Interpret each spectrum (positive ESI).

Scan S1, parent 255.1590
m/z 255.157, Int. 7 <C14H23O4+ (precursor)> / m/z 196.141, Int. 4 / m/z 195.138, Int. 100 <C12H19O2+ (C2H4O2 lost)> / m/z 193.159, Int. 4 / m/z 191.143, Int. 6 <C13H19O+ (CH2O2 + H2O lost)> / m/z 167.143, Int. 8 <C11H19O+ (C3H4O3 lost)> / m/z 153.091, Int. 3 / m/z 151.148, Int. 11 <C11H19+> / m/z 149.133, Int. 11 <C11H17+> / m/z 139.075, Int. 13 <C8H11O2+> / m/z 137.096, Int. 7 <C9H13O+> / m/z 135.080, Int. 5 <C9H11O+> / m/z 125.096, Int. 6 <C8H13O+> / m/z 111.081, Int. 4 / m/z 109.101, Int. 17 <C8H13+> / m/z 95.086, Int. 6 <C7H11+> / m/z 57.070, Int. 9 <C4H9+>
Interpretation: Composition C14H23O4+; not identified further. (p = 0.99). tR 4.8 min.

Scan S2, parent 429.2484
m/z 429.247, Int. 46 <C22H37O8+ (precursor)> / m/z 241.144, Int. 23 <C13H21O4+> / m/z 227.128, Int. 22 <C12H19O4+> / m/z 203.128, Int. 52 <C10H19O4+> / m/z 189.112, Int. 51 <C9H17O4+> / m/z 139.112, Int. 71 <C9H15O+> / m/z 133.065, Int. 47 <C9H9O+> / m/z 125.096, Int. 92 <C8H13O+> / m/z 121.101, Int. 61 <C9H13+> / m/z 107.086, Int. 27 <C8H11+> / m/z 97.101, Int. 100 <C7H13+> / m/z 95.086, Int. 16 <C7H11+> / m/z 93.070, Int. 27 <C7H9+> / m/z 83.086, Int. 25 <C6H11+> / m/z 81.070, Int. 36 <C6H9+> / m/z 69.070, Int. 29 <C5H9+> / m/z 67.055, Int. 19 <C5H7+> / m/z 55.055, Int. 23 <C4H7+>
Interpretation: Composition C22H37O8+; not identified further. (p = 0.98). tR 4.8 min.

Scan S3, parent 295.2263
m/z 295.227, Int. 88 <C18H31O3+ (precursor)> / m/z 277.216, Int. 100 <C18H29O2+ (H2O lost)> / m/z 209.117, Int. 49 <C12H17O3+ (C6H14 lost)> / m/z 165.128, Int. 36 <C11H17O+> / m/z 151.112, Int. 35 <C10H15O+> / m/z 133.101, Int. 46 <C10H13+> / m/z 121.101, Int. 33 <C9H13+> / m/z 111.081, Int. 71 <C7H11O+> / m/z 109.101, Int. 34 <C8H13+> / m/z 107.086, Int. 38 <C8H11+> / m/z 105.070, Int. 33 <C8H9+> / m/z 99.081, Int. 32 <C6H11O+> / m/z 95.086, Int. 53 <C7H11+> / m/z 95.049, Int. 40 <C6H7O+> / m/z 93.070, Int. 50 <C7H9+> / m/z 81.070, Int. 55 <C6H9+> / m/z 71.086, Int. 32 <C5H11+> / m/z 67.055, Int. 44 <C5H7+>
Interpretation: Composition C18H31O3+; not identified further. (p = 1.00). tR 4.6 min.

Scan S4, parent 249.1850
m/z 249.185, Int. 100 <C16H25O2+ (precursor)> / m/z 231.175, Int. 15 <C16H23O+ (H2O lost)> / m/z 179.034, Int. 23 / m/z 163.112, Int. 15 <C11H15O+ (C5H10O lost)> / m/z 149.096, Int. 15 <C10H13O+> / m/z 147.117, Int. 16 <C11H15+> / m/z 137.096, Int. 16 <C9H13O+> / m/z 135.117, Int. 31 <C10H15+> / m/z 133.101, Int. 23 <C10H13+> / m/z 121.101, Int. 70 <C9H13+> / m/z 119.086, Int. 19 <C9H11+> / m/z 107.086, Int. 31 <C8H11+> / m/z 105.070, Int. 15 <C8H9+> / m/z 95.086, Int. 28 <C7H11+> / m/z 93.070, Int. 38 <C7H9+> / m/z 81.070, Int. 24 <C6H9+> / m/z 79.055, Int. 19 <C6H7+> / m/z 67.055, Int. 17 <C5H7+>
Interpretation: Composition C16H25O2+; not identified further. (p = 1.00). tR 4.6 min.

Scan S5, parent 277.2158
m/z 277.216, Int. 100 <C18H29O2+ (precursor)> / m/z 259.170, Int. 49 / m/z 231.174, Int. 23 <C16H23O+ (C2H6O lost)> / m/z 149.133, Int. 21 <C11H17+> / m/z 147.117, Int. 27 <C11H15+> / m/z 135.117, Int. 33 <C10H15+> / m/z 133.101, Int. 29 <C10H13+> / m/z 121.101, Int. 39 <C9H13+> / m/z 119.086, Int. 24 <C9H11+> / m/z 107.086, Int. 44 <C8H11+> / m/z 105.070, Int. 20 <C8H9+> / m/z 95.086, Int. 34 <C7H11+> / m/z 93.070, Int. 60 <C7H9+> / m/z 83.086, Int. 19 <C6H11+> / m/z 81.070, Int. 43 <C6H9+> / m/z 79.054, Int. 26 <C6H7+> / m/z 69.070, Int. 18 <C5H9+> / m/z 67.055, Int. 30 <C5H7+>
Interpretation: Composition C18H29O2+; not identified further. (p = 1.00). tR 4.8 min.

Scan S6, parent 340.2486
m/z 340.249, Int. 7 <C19H34NO4+ (precursor)> / m/z 323.242, Int. 3 / m/z 322.238, Int. 40 <C19H32NO3+ (H2O lost)> / m/z 151.131, Int. 4 / m/z 150.128, Int. 100 <C10H16N+> / m/z 133.101, Int. 8 <C10H13+> / m/z 123.117, Int. 4 / m/z 122.097, Int. 5 <C8H12N+> / m/z 109.101, Int. 5 <C8H13+> / m/z 108.081, Int. 7 <C7H10N+> / m/z 107.086, Int. 6 <C8H11+> / m/z 105.070, Int. 6 <C8H9+> / m/z 98.060, Int. 5 <C5H8NO+> / m/z 95.073, Int. 22 / m/z 94.065, Int. 11 <C6H8N+>
Interpretation: Ion C19H34NO4+, likely [M+H]+ of C19H33NO4; structure open. (p = 0.89). tR 4.6 min.

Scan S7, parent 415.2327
m/z 415.235, Int. 25 <C21H35O8+ (precursor)> / m/z 397.222, Int. 6 <C21H33O7+ (H2O lost)> / m/z 227.128, Int. 26 <C12H19O4+> / m/z 189.112, Int. 61 <C9H17O4+> / m/z 171.102, Int. 10 <C9H15O3+> / m/z 153.091, Int. 8 <C9H13O2+> / m/z 143.107, Int. 6 <C8H15O2+> / m/z 135.081, Int. 9 <C9H11O+> / m/z 125.096, Int. 100 <C8H13O+> / m/z 107.086, Int. 22 <C8H11+> / m/z 97.101, Int. 88 <C7H13+> / m/z 83.086, Int. 27 <C6H11+> / m/z 81.070, Int. 8 <C6H9+> / m/z 79.054, Int. 7 <C6H7+> / m/z 69.070, Int. 5 <C5H9+> / m/z 69.034, Int. 7 <C4H5O+> / m/z 67.055, Int. 10 <C5H7+> / m/z 55.055, Int. 18 <C4H7+>
Interpretation: Composition C21H35O8+; not identified further. (p = 0.94). tR 4.6 min.

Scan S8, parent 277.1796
m/z 277.180, Int. 100 <C17H25O3+ (precursor)> / m/z 259.169, Int. 26 <C17H23O2+ (H2O lost)> / m/z 241.159, Int. 8 <C17H21O+ (2 H2O lost)> / m/z 231.174, Int. 12 <C16H23O+ (CH2O2 lost)> / m/z 213.164, Int. 7 <C16H21+ (CH2O2 + H2O lost)> / m/z 161.096, Int. 7 / m/z 147.117, Int. 6 <C11H15+> / m/z 135.117, Int. 9 <C10H15+> / m/z 133.101, Int. 9 <C10H13+> / m/z 121.101, Int. 12 <C9H13+> / m/z 119.086, Int. 7 <C9H11+> / m/z 107.086, Int. 11 <C8H11+> / m/z 105.070, Int. 7 <C8H9+> / m/z 95.086, Int. 10 <C7H11+> / m/z 93.070, Int. 17 <C7H9+> / m/z 81.070, Int. 12 <C6H9+> / m/z 79.054, Int. 10 <C6H7+> / m/z 67.055, Int. 8 <C5H7+>
Interpretation: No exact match. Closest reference: FA 18:2;O3 ([M+H-2H2O]+ 293.2111), shifted by -16.0313 (-CH4). (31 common, 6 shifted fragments) Ion formula C17H25O3+. The scaffold is a hypothesis. tR 4.8 min.

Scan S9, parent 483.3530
m/z 175.133, Int. 5 <C9H19O3+> / m/z 167.069, Int. 3 / m/z 125.096, Int. 4 / m/z 123.042, Int. 22 / m/z 117.091, Int. 23 <C6H13O2+> / m/z 107.086, Int. 4 / m/z 93.070, Int. 3 / m/z 81.070, Int. 4 / m/z 59.050, Int. 100 <C3H7O+> / m/z 57.034, Int. 6 <C3H5O+>
Interpretation: C24H50O9, [M+H]+: PPG (8) or an isomer (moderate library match). CC(O)COC(C)COC(C)COC(C)COC(C)COC(C)COC(C)COC(C)CO. Belongs to Organooxygen compounds. tR 4.6 min.

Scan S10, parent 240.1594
m/z 240.160, Int. 47 <C13H22NO3+ (precursor)> / m/z 223.152, Int. 11 / m/z 222.149, Int. 100 <C13H20NO2+ (H2O lost)> / m/z 194.154, Int. 39 <C12H20NO+ (CH2O2 lost)> / m/z 166.087, Int. 13 <C9H12NO2+ (C4H10O lost)> / m/z 154.123, Int. 65 <C9H16NO+ (C4H6O2 lost)> / m/z 137.096, Int. 10 <C9H13O+> / m/z 121.101, Int. 6 <C9H13+> / m/z 119.086, Int. 7 <C9H11+> / m/z 109.101, Int. 9 <C8H13+> / m/z 98.060, Int. 8 <C5H8NO+> / m/z 95.085, Int. 10 <C7H11+> / m/z 93.070, Int. 5 <C7H9+> / m/z 87.044, Int. 12 <C4H7O2+> / m/z 86.060, Int. 19 <C4H8NO+> / m/z 84.045, Int. 13 <C4H6NO+> / m/z 81.070, Int. 7 <C6H9+> / m/z 67.055, Int. 5 <C5H7+>
Interpretation: Composition C13H22NO3+; not identified further. (p = 1.00). tR 4.5 min.

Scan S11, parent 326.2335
m/z 326.233, Int. 100 <C18H32NO4+ (precursor)> / m/z 308.220, Int. 21 / m/z 307.210, Int. 19 / m/z 200.164, Int. 14 <C11H22NO2+> / m/z 182.154, Int. 19 <C11H20NO+> / m/z 163.076, Int. 21 <C10H11O2+> / m/z 154.123, Int. 13 <C9H16NO+> / m/z 137.096, Int. 13 <C9H13O+> / m/z 137.060, Int. 28 <C8H9O2+> / m/z 126.092, Int. 13 <C7H12NO+> / m/z 125.096, Int. 12 <C8H13O+> / m/z 123.080, Int. 14 <C8H11O+> / m/z 109.065, Int. 25 <C7H9O+> / m/z 107.086, Int. 21 <C8H11+> / m/z 99.081, Int. 17 <C6H11O+> / m/z 95.086, Int. 17 <C7H11+> / m/z 93.070, Int. 15 <C7H9+> / m/z 81.070, Int. 17 <C6H9+>
Interpretation: Composition C18H32NO4+; not identified further. (p = 0.92). tR 4.7 min.

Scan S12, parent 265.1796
m/z 265.180, Int. 64 <C16H25O3+ (precursor)> / m/z 247.170, Int. 19 <C16H23O2+ (H2O lost)> / m/z 201.163, Int. 15 <C15H21+ (CH2O2 + H2O lost)> / m/z 153.091, Int. 54 <C9H13O2+> / m/z 145.101, Int. 13 <C11H13+> / m/z 139.076, Int. 100 <C8H11O2+> / m/z 135.081, Int. 13 <C9H11O+> / m/z 123.081, Int. 16 <C8H11O+> / m/z 121.101, Int. 20 <C9H13+> / m/z 119.086, Int. 14 <C9H11+> / m/z 109.101, Int. 30 <C8H13+> / m/z 107.086, Int. 23 <C8H11+> / m/z 95.086, Int. 42 <C7H11+> / m/z 93.070, Int. 20 <C7H9+> / m/z 91.054, Int. 12 <C7H7+> / m/z 81.070, Int. 36 <C6H9+> / m/z 79.055, Int. 13 <C6H7+> / m/z 67.055, Int. 29 <C5H7+>
Interpretation: Composition C16H25O3+; not identified further. (p = 1.00). tR 4.6 min.

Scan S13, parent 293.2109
m/z 293.211, Int. 100 <C18H29O3+ (precursor)> / m/z 275.201, Int. 25 <C18H27O2+ (H2O lost)> / m/z 177.127, Int. 17 <C12H17O+> / m/z 168.102, Int. 15 / m/z 163.112, Int. 12 <C11H15O+> / m/z 151.112, Int. 75 <C10H15O+> / m/z 149.096, Int. 14 <C10H13O+> / m/z 137.096, Int. 15 <C9H13O+> / m/z 109.101, Int. 15 <C8H13+> / m/z 107.086, Int. 13 <C8H11+> / m/z 99.081, Int. 19 <C6H11O+> / m/z 95.086, Int. 25 <C7H11+> / m/z 95.049, Int. 34 <C6H7O+> / m/z 93.070, Int. 23 <C7H9+> / m/z 81.070, Int. 22 <C6H9+> / m/z 79.055, Int. 13 <C6H7+> / m/z 71.086, Int. 20 <C5H11+> / m/z 67.055, Int. 15 <C5H7+>
Interpretation: Composition C18H29O3+; not identified further. (p = 1.00). tR 4.7 min.

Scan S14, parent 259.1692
m/z 259.170, Int. 100 <C17H23O2+ (precursor)> / m/z 241.159, Int. 24 <C17H21O+ (H2O lost)> / m/z 223.148, Int. 10 <C17H19+ (2 H2O lost)> / m/z 213.164, Int. 15 <C16H21+ (CH2O2 lost)> / m/z 203.128, Int. 15 / m/z 199.148, Int. 11 <C15H19+ (C2H4O2 lost)> / m/z 175.112, Int. 9 <C12H15O+ (C5H8O lost)> / m/z 161.096, Int. 12 <C11H13O+ (C6H10O lost)> / m/z 157.101, Int. 10 <C12H13+> / m/z 145.101, Int. 16 <C11H13+> / m/z 139.112, Int. 17 <C9H15O+> / m/z 133.101, Int. 12 <C10H13+> / m/z 131.086, Int. 19 <C10H11+> / m/z 121.101, Int. 20 <C9H13+> / m/z 93.070, Int. 10 <C7H9+> / m/z 81.070, Int. 15 <C6H9+> / m/z 69.070, Int. 11 <C5H9+> / m/z 67.055, Int. 8 <C5H7+>
Interpretation: Composition C17H23O2+; not identified further. (p = 1.00) Co-elutes with S8, which gives this ion as a fragment: possibly formed in the source. tR 4.8 min.

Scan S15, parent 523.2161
m/z 523.214, Int. 100 <C24H36NaO11+ (precursor)> / m/z 463.194, Int. 78 <C22H32NaO9+ (C2H4O2 lost)> / m/z 403.173, Int. 31 <C20H28NaO7+> / m/z 343.151, Int. 16 <C18H24NaO5+> / m/z 283.130, Int. 14 <C16H20NaO3+> / m/z 201.128, Int. 25 <C14H17O+> / m/z 183.117, Int. 16 <C14H15+> / m/z 159.117, Int. 16 <C12H15+> / m/z 143.086, Int. 30 <C11H11+> / m/z 131.086, Int. 19 <C10H11+> / m/z 125.096, Int. 11 <C8H13O+> / m/z 123.042, Int. 18 <C5H8NaO2+> / m/z 121.065, Int. 12 <C8H9O+> / m/z 117.070, Int. 83 <C9H9+> / m/z 105.070, Int. 13 <C8H9+> / m/z 95.049, Int. 17 <C6H7O+> / m/z 93.070, Int. 13 <C7H9+> / m/z 81.070, Int. 14 <C6H9+>
Interpretation: Ion C24H36NaO11+, likely [M+Na]+ of C24H36O11; structure open. (p = 0.97). tR 4.7 min.

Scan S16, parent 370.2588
m/z 370.260, Int. 100 <C20H36NO5+ (precursor)> / m/z 352.249, Int. 22 <C20H34NO4+ (H2O lost)> / m/z 334.238, Int. 15 <C20H32NO3+ (2 H2O lost)> / m/z 208.133, Int. 5 <C12H18NO2+> / m/z 198.149, Int. 5 <C11H20NO2+> / m/z 180.139, Int. 6 <C11H18NO+> / m/z 172.133, Int. 6 <C9H18NO2+> / m/z 154.123, Int. 8 <C9H16NO+> / m/z 137.096, Int. 4 <C9H13O+> / m/z 125.096, Int. 4 <C8H13O+> / m/z 109.101, Int. 10 <C8H13+> / m/z 107.086, Int. 4 <C8H11+> / m/z 97.101, Int. 4 <C7H13+> / m/z 95.086, Int. 5 <C7H11+> / m/z 93.070, Int. 4 <C7H9+> / m/z 81.070, Int. 6 <C6H9+> / m/z 79.055, Int. 4 <C6H7+> / m/z 67.055, Int. 7 <C5H7+>
Interpretation: Composition C20H36NO5+; not identified further. (p = 0.99). tR 4.8 min.

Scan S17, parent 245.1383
m/z 245.138, Int. 84 <C12H21O5+ (precursor)> / m/z 227.127, Int. 6 / m/z 189.112, Int. 71 <C9H17O4+ (C3H4O lost)> / m/z 171.102, Int. 14 <C9H15O3+ (C3H6O2 lost)> / m/z 153.091, Int. 6 <C9H13O2+ (C3H8O3 lost)> / m/z 143.107, Int. 6 / m/z 135.081, Int. 9 <C9H11O+> / m/z 125.096, Int. 100 <C8H13O+> / m/z 107.086, Int. 20 <C8H11+> / m/z 97.101, Int. 88 <C7H13+> / m/z 93.070, Int. 7 <C7H9+> / m/z 83.086, Int. 29 <C6H11+> / m/z 81.070, Int. 9 <C6H9+> / m/z 79.055, Int. 9 <C6H7+> / m/z 69.034, Int. 7 <C4H5O+> / m/z 67.055, Int. 15 <C5H7+> / m/z 57.034, Int. 16 <C3H5O+> / m/z 55.055, Int. 23 <C4H7+>
Interpretation: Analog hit: Diethyl 2-methyl-3-oxosuccinate | CCOC(=O)C(=O)C(C)C(=O)OCC | [M+H]+ | delta +42.0470 | +C3H6. 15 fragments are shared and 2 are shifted. That gives C12H20O5 ([M+H]+). The formula is firmer than the structure. tR 4.6 min.

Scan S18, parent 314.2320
m/z 314.233, Int. 100 <C17H32NO4+ (precursor)> / m/z 296.222, Int. 17 <C17H30NO3+ (H2O lost)> / m/z 286.238, Int. 9 <C16H32NO3+ (CO lost)> / m/z 284.222, Int. 10 <C16H30NO3+ (CH2O lost)> / m/z 278.212, Int. 16 <C17H28NO2+ (2 H2O lost)> / m/z 266.211, Int. 4 <C16H28NO2+ (CH4O2 lost)> / m/z 228.160, Int. 5 <C12H22NO3+ (C5H10O lost)> / m/z 172.134, Int. 4 <C9H18NO2+> / m/z 154.123, Int. 6 <C9H16NO+> / m/z 142.123, Int. 35 <C8H16NO+> / m/z 124.112, Int. 4 <C8H14N+> / m/z 114.128, Int. 10 <C7H16N+> / m/z 109.101, Int. 5 <C8H13+> / m/z 107.086, Int. 3 <C8H11+> / m/z 95.086, Int. 3 <C7H11+> / m/z 81.070, Int. 3 <C6H9+> / m/z 69.070, Int. 3 <C5H9+> / m/z 67.055, Int. 3 <C5H7+>
Interpretation: Composition C17H32NO4+; not identified further. (p = 0.97). tR 4.6 min.

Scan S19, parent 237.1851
m/z 237.185, Int. 37 <C15H25O2+ (precursor)> / m/z 228.063, Int. 17 / m/z 227.059, Int. 65 / m/z 178.123, Int. 21 / m/z 126.100, Int. 17 / m/z 125.096, Int. 75 <C8H13O+> / m/z 121.101, Int. 23 <C9H13+> / m/z 109.101, Int. 47 <C8H13+> / m/z 107.086, Int. 52 <C8H11+> / m/z 98.105, Int. 19 / m/z 97.101, Int. 100 <C7H13+> / m/z 95.086, Int. 93 <C7H11+> / m/z 93.070, Int. 23 <C7H9+> / m/z 83.086, Int. 47 <C6H11+> / m/z 81.070, Int. 69 <C6H9+> / m/z 79.054, Int. 37 <C6H7+> / m/z 67.055, Int. 55 <C5H7+> / m/z 55.055, Int. 76 <C4H7+>
Interpretation: Ion C15H25O2+, likely [M+H]+ of C15H24O2; structure open. (p = 0.96). tR 4.6 min.

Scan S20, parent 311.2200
m/z 311.220, Int. 65 <C18H31O4+ (precursor)> / m/z 293.211, Int. 100 <C18H29O3+ (H2O lost)> / m/z 275.201, Int. 27 <C18H27O2+ (2 H2O lost)> / m/z 250.180, Int. 31 / m/z 163.112, Int. 45 <C11H15O+> / m/z 139.112, Int. 34 <C9H15O+> / m/z 125.096, Int. 30 <C8H13O+> / m/z 109.101, Int. 36 <C8H13+> / m/z 99.081, Int. 35 <C6H11O+> / m/z 97.101, Int. 28 <C7H13+> / m/z 96.081, Int. 86 / m/z 95.086, Int. 28 <C7H11+> / m/z 95.049, Int. 27 <C6H7O+> / m/z 83.086, Int. 33 <C6H11+> / m/z 81.070, Int. 29 <C6H9+> / m/z 79.054, Int. 30 <C6H7+> / m/z 71.086, Int. 41 <C5H11+> / m/z 67.055, Int. 34 <C5H7+>
Interpretation: Composition C18H31O4+; not identified further. (p = 1.00). tR 4.7 min.

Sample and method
Species: Homo sapiens
Instrument: Q Exactive
Study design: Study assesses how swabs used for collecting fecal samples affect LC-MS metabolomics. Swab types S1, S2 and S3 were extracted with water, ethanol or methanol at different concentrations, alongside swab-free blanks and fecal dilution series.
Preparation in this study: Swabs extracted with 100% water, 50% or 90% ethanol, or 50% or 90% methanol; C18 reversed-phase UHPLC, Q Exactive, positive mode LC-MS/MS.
Swab type: S3
Material: feces
Method: C18 RP-UHPLC Q Exactive positive
Extract: 50% ethanol
Data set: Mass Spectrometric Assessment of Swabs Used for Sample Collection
